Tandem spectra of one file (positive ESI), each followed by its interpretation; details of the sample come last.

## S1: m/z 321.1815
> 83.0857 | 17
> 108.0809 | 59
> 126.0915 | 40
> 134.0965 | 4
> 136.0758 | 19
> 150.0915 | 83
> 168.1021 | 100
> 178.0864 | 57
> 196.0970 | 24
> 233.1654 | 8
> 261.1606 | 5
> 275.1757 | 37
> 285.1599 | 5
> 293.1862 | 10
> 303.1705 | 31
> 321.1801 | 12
C17H25N2O4+; most likely C17H24N2O4 as [M+H]+. No structure assigned. Eluted at 6.0 min.
Peak assignments: 83.0857 = C6H11+; 108.0809 = C7H10N+; 126.0915 = C7H12NO+ (loss of C10H13NO3); 134.0965 = C9H12N+ (loss of C8H13NO4); 136.0758 = C8H10NO+ (loss of C9H15NO3); 150.0915 = C9H12NO+ (loss of C8H13NO3); 168.1021 = C9H14NO2+ (loss of C8H11NO2); 178.0864 = C10H12NO2+ (loss of C7H13NO2); 196.0970 = C10H14NO3+ (loss of C7H11NO); 233.1654 = C14H21N2O+ (loss of C3H4O3); 261.1606 = C15H21N2O2+ (loss of C2H4O2); 275.1757 = C16H23N2O2+ (loss of CH2O2); 285.1599 = C17H21N2O2+ (loss of 2 H2O); 293.1862 = C16H25N2O3+ (loss of CO); 303.1705 = C17H23N2O3+ (loss of H2O); 321.1801 = C17H25N2O4+ precursor

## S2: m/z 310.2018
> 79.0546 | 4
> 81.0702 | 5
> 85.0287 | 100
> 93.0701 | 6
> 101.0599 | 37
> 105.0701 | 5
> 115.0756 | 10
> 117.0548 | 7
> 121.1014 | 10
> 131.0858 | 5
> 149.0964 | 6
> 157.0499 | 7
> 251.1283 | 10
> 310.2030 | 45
acylcarnitine; CAR 10:3; C17H27NO4; [M+H]+. The chain is known only by its carbons and double bonds. Eluted at 6.2 min.
Peak assignments: 79.0546 = C6H7+; 81.0702 = C6H9+; 85.0287 = C4H5O2+; 93.0701 = C7H9+; 101.0599 = C5H9O2+; 105.0701 = C8H9+; 115.0756 = C6H11O2+ (loss of C11H17NO2); 117.0548 = C5H9O3+ (loss of C12H19NO); 121.1014 = C9H13+ (loss of C8H15NO4); 131.0858 = C10H11+ (loss of C7H17NO4); 149.0964 = C10H13O+ (loss of C7H15NO3); 157.0499 = C7H9O4+ (loss of C10H19N); 251.1283 = C14H19O4+ (loss of C3H9N); 310.2030 = C17H28NO4+ precursor

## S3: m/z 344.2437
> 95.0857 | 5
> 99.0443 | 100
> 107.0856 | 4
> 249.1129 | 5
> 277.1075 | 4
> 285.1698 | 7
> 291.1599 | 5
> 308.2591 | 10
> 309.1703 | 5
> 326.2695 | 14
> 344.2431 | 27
Composition C18H34NO5+; not identified further. Eluted at 6.2 min.
Peak assignments: 95.0857 = C7H11+; 99.0443 = C5H7O2+; 107.0856 = C8H11+; 285.1698 = C15H25O5+ (loss of C3H9N); 344.2431 = C18H34NO5+ precursor

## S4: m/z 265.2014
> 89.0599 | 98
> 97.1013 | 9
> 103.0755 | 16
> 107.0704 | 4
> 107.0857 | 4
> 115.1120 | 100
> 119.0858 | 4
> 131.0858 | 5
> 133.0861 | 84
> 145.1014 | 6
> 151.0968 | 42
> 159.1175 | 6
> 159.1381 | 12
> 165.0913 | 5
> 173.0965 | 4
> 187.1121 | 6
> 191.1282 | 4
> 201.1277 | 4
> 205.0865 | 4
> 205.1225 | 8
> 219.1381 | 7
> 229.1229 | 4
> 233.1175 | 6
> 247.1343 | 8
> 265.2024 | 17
Composition C13H29O5+; not identified further. Likely class: Organooxygen compounds. Eluted at 6.4 min.
Peak assignments: 89.0599 = C4H9O2+ (loss of C9H20O3); 97.1013 = C7H13+ (loss of C6H16O5); 103.0755 = C5H11O2+ (loss of C8H18O3); 107.0704 = C4H11O3+ (loss of C9H18O2); 107.0857 = C8H11+ (loss of C5H18O5); 115.1120 = C7H15O+ (loss of C6H14O4); 119.0858 = C9H11+ (loss of C4H18O5); 131.0858 = C10H11+ (loss of C3H18O5); 133.0861 = C6H13O3+ (loss of C7H16O2); 145.1014 = C11H13+ (loss of C2H16O5); 151.0968 = C6H15O4+ (loss of C7H14O); 159.1381 = C9H19O2+ (loss of C4H10O3); 191.1282 = C9H19O4+ (loss of C4H10O); 265.2024 = C13H29O5+ precursor

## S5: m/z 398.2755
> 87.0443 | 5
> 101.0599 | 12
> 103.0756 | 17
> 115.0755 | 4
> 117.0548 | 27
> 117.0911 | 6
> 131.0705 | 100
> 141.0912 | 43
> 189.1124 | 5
C18H40NO8+; most likely C18H36O8 as [M+NH4]+. No structure assigned. Eluted at 6.4 min.
Peak assignments: 87.0443 = C4H7O2+; 101.0599 = C5H9O2+; 103.0756 = C5H11O2+; 115.0755 = C6H11O2+; 117.0548 = C5H9O3+; 117.0911 = C6H13O2+; 131.0705 = C6H11O3+; 141.0912 = C8H13O2+; 189.1124 = C9H17O4+

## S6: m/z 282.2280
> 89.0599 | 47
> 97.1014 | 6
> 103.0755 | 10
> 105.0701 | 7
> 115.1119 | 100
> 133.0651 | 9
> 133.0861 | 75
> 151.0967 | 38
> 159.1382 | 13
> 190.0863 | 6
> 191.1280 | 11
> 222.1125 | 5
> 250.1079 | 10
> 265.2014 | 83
C13H32NO5+; most likely C13H28O5 as [M+NH4]+. No structure assigned. Likely class: Organooxygen compounds. Eluted at 6.4 min.
Peak assignments: 89.0599 = C4H9O2+ (loss of C9H23NO3); 97.1014 = C7H13+ (loss of C6H19NO5); 103.0755 = C5H11O2+ (loss of C8H21NO3); 105.0701 = C8H9+ (loss of C5H23NO5); 115.1119 = C7H15O+ (loss of C6H17NO4); 133.0861 = C6H13O3+ (loss of C7H19NO2); 151.0967 = C6H15O4+ (loss of C7H17NO); 265.2014 = C13H29O5+ (loss of NH3)

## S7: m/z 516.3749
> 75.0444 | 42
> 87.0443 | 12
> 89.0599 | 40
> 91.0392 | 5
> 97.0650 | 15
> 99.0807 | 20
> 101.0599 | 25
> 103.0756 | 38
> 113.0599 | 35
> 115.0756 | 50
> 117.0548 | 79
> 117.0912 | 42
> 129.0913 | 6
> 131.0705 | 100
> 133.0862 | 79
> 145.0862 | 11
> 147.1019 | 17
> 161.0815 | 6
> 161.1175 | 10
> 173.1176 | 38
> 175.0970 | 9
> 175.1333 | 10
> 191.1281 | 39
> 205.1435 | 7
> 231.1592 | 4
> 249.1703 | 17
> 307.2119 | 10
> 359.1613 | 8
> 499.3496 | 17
C24H54NO10+; most likely C24H50O10 as [M+NH4]+. No structure assigned. Eluted at 6.4 min.
Peak assignments: 75.0444 = C3H7O2+; 87.0443 = C4H7O2+; 89.0599 = C4H9O2+; 91.0392 = C3H7O3+; 97.0650 = C6H9O+; 99.0807 = C6H11O+; 101.0599 = C5H9O2+; 103.0756 = C5H11O2+; 113.0599 = C6H9O2+; 115.0756 = C6H11O2+; 117.0548 = C5H9O3+; 117.0912 = C6H13O2+; 129.0913 = C7H13O2+; 131.0705 = C6H11O3+; 133.0862 = C6H13O3+; 145.0862 = C7H13O3+; 147.1019 = C7H15O3+; 161.0815 = C7H13O4+; 161.1175 = C8H17O3+; 173.1176 = C9H17O3+; 175.0970 = C8H15O4+; 175.1333 = C9H19O3+; 191.1281 = C9H19O4+; 205.1435 = C10H21O4+; 231.1592 = C12H23O4+; 249.1703 = C12H25O5+; 499.3496 = C24H51O10+ (loss of NH3)

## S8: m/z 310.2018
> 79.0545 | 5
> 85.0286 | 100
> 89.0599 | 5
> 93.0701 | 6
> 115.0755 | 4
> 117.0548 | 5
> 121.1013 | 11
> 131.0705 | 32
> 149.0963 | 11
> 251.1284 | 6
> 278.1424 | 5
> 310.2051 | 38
acylcarnitine; CAR 10:3; C17H27NO4; [M+H]+. Eluted at 6.5 min.
Peak assignments: 79.0545 = C6H7+; 85.0286 = C4H5O2+; 93.0701 = C7H9+; 115.0755 = C6H11O2+ (loss of C11H17NO2); 117.0548 = C5H9O3+ (loss of C12H19NO); 121.1013 = C9H13+ (loss of C8H15NO4); 131.0705 = C6H11O3+ (loss of C11H17NO); 149.0963 = C10H13O+ (loss of C7H15NO3); 251.1284 = C14H19O4+ (loss of C3H9N); 310.2051 = C17H28NO4+ precursor

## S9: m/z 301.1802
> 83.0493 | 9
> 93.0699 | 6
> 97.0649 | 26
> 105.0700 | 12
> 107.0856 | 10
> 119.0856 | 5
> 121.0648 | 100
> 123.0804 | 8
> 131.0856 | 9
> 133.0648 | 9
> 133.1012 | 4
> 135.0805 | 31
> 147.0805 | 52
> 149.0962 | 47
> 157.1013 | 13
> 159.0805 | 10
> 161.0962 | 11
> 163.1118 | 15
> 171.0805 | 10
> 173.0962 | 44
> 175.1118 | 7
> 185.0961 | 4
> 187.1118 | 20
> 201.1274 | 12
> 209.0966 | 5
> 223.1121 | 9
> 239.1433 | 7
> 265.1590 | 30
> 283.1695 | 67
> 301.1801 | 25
C19H25O3+; most likely C19H24O3 as [M+H]+. No structure assigned. Eluted at 6.5 min.
Peak assignments: 83.0493 = C5H7O+; 93.0699 = C7H9+; 97.0649 = C6H9O+; 105.0700 = C8H9+ (loss of C11H16O3); 107.0856 = C8H11+ (loss of C11H14O3); 119.0856 = C9H11+ (loss of C10H14O3); 121.0648 = C8H9O+ (loss of C11H16O2); 123.0804 = C8H11O+ (loss of C11H14O2); 131.0856 = C10H11+ (loss of C9H14O3); 133.0648 = C9H9O+ (loss of C10H16O2); 133.1012 = C10H13+ (loss of C9H12O3); 135.0805 = C9H11O+ (loss of C10H14O2); 147.0805 = C10H11O+ (loss of C9H14O2); 149.0962 = C10H13O+ (loss of C9H12O2); 157.1013 = C12H13+ (loss of C7H12O3); 159.0805 = C11H11O+ (loss of C8H14O2); 161.0962 = C11H13O+ (loss of C8H12O2); 163.1118 = C11H15O+ (loss of C8H10O2); 171.0805 = C12H11O+ (loss of C7H14O2); 173.0962 = C12H13O+ (loss of C7H12O2); 175.1118 = C12H15O+ (loss of C7H10O2); 185.0961 = C13H13O+ (loss of C6H12O2); 187.1118 = C13H15O+ (loss of C6H10O2); 201.1274 = C14H17O+ (loss of C5H8O2); 223.1121 = C16H15O+ (loss of C3H10O2); 239.1433 = C17H19O+ (loss of C2H6O2); 265.1590 = C19H21O+ (loss of 2 H2O); 283.1695 = C19H23O2+ (loss of H2O); 301.1801 = C19H25O3+ precursor
Possible structures for C19H24O3 [M+H]+ (probability): CC12C=CC(=O)C=C1CCC1C2C(O)CC2(C)C(=O)CCC12 0.15; CC12C=CC(=O)CC1=CC(O)C1C2CCC2(C)C(=O)CCC12 0.04; CC12C=CC(=O)C=C1CCC1C2CC(O)C2(C)C(=O)CCC12 0.03; 14-Hydroxyandrosta-1,4-diene-3,17-dione, CC12C=CC(=O)C=C1CCC1C2CCC2(C)C(=O)CCC12O 0.03; not listed 0.75

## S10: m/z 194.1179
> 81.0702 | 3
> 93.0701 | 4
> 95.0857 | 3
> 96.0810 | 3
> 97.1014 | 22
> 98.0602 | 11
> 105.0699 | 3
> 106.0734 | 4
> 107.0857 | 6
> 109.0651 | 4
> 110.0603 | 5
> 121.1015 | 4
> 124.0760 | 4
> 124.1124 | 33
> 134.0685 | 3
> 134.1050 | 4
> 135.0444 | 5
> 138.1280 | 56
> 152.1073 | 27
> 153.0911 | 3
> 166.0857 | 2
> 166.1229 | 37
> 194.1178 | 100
Composition C11H16NO2+; not identified further. Eluted at 6.5 min.
Peak assignments: 81.0702 = C6H9+ (loss of C5H7NO2); 93.0701 = C7H9+ (loss of C4H7NO2); 95.0857 = C7H11+ (loss of C4H5NO2); 96.0810 = C6H10N+ (loss of C5H6O2); 97.1014 = C7H13+ (loss of C4H3NO2); 98.0602 = C5H8NO+ (loss of C6H8O); 105.0699 = C8H9+ (loss of C3H7NO2); 107.0857 = C8H11+ (loss of C3H5NO2); 109.0651 = C7H9O+ (loss of C4H7NO); 110.0603 = C6H8NO+ (loss of C5H8O); 121.1015 = C9H13+ (loss of C2H3NO2); 124.0760 = C7H10NO+ (loss of C4H6O); 124.1124 = C8H14N+ (loss of C3H2O2); 135.0444 = C8H7O2+ (loss of C3H9N); 138.1280 = C9H16N+ (loss of C2O2); 152.1073 = C9H14NO+ (loss of C2H2O); 153.0911 = C9H13O2+ (loss of C2H3N); 166.0857 = C9H12NO2+ (loss of C2H4); 166.1229 = C10H16NO+ (loss of CO); 194.1178 = C11H16NO2+ precursor

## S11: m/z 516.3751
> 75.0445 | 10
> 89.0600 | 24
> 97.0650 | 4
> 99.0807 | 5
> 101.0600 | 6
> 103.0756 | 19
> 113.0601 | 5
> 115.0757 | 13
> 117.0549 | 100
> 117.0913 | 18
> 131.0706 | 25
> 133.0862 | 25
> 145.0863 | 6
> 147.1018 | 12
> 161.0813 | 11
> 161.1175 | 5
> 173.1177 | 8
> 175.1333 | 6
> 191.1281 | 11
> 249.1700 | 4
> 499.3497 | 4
C24H54NO10+; most likely C24H50O10 as [M+NH4]+. No structure assigned. Eluted at 6.5 min.
Peak assignments: 75.0445 = C3H7O2+; 89.0600 = C4H9O2+; 97.0650 = C6H9O+; 99.0807 = C6H11O+; 101.0600 = C5H9O2+; 103.0756 = C5H11O2+; 113.0601 = C6H9O2+; 115.0757 = C6H11O2+; 117.0549 = C5H9O3+; 117.0913 = C6H13O2+; 131.0706 = C6H11O3+; 133.0862 = C6H13O3+; 145.0863 = C7H13O3+; 147.1018 = C7H15O3+; 161.0813 = C7H13O4+; 161.1175 = C8H17O3+; 173.1177 = C9H17O3+; 175.1333 = C9H19O3+; 191.1281 = C9H19O4+; 249.1700 = C12H25O5+; 499.3497 = C24H51O10+ (loss of NH3)

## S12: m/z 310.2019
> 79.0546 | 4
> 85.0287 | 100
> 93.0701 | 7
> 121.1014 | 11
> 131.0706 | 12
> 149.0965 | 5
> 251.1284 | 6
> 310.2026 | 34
Lipid: CAR 10:3 (C17H27NO4, [M+H]+). The chain is known only by its carbons and double bonds. Eluted at 6.6 min.
Peak assignments: 79.0546 = C6H7+; 85.0287 = C4H5O2+; 93.0701 = C7H9+; 121.1014 = C9H13+ (loss of C8H15NO4); 131.0706 = C6H11O3+ (loss of C11H17NO); 149.0965 = C10H13O+ (loss of C7H15NO3); 251.1284 = C14H19O4+ (loss of C3H9N); 310.2026 = C17H28NO4+ precursor

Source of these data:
Source given for the study: environmental samples
Instrument: Q Exactive
Material: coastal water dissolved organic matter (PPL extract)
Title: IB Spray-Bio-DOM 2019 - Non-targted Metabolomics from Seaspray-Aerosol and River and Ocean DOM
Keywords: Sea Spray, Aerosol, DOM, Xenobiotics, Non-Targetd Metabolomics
